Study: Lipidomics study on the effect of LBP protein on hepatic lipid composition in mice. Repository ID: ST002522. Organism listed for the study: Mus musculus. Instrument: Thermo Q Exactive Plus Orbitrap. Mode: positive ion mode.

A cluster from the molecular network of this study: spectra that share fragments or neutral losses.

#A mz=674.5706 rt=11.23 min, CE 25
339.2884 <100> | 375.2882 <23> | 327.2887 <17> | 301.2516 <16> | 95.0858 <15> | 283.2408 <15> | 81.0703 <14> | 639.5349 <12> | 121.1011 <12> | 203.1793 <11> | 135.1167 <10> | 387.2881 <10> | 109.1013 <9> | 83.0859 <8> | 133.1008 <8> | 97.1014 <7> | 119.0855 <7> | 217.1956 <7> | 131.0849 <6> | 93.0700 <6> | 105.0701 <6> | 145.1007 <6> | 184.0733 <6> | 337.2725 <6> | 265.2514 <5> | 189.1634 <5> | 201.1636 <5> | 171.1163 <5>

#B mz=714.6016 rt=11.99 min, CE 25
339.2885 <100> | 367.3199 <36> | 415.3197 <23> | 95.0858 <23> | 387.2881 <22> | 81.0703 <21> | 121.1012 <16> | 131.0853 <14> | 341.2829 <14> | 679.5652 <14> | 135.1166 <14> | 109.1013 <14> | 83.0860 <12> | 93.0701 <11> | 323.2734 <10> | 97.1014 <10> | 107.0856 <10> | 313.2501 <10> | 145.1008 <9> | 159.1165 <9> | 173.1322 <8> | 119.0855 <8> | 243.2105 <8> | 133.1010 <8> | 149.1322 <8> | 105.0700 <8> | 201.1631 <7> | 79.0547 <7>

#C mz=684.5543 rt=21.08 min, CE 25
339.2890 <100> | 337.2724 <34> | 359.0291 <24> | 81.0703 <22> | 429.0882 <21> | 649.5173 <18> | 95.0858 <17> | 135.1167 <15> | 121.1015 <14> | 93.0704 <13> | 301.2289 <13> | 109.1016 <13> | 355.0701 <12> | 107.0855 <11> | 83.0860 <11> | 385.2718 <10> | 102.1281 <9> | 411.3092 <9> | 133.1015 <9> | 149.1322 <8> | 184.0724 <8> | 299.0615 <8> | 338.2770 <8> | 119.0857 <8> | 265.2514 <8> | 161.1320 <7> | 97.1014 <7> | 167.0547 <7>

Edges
B = A +C3H4 (40.0310)
B = C +C2H6 (30.0473)

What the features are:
B: Fragments are those of a diacylglycerol. Mass fits DG 42:6, C45H76O5, as [M+NH4]+.
A: diacylglycerol; DG 39:5; C42H72O5; [M+NH4]+.
C: Level 3: DG 40:7 | C43H70O5 | [M+NH4]+.
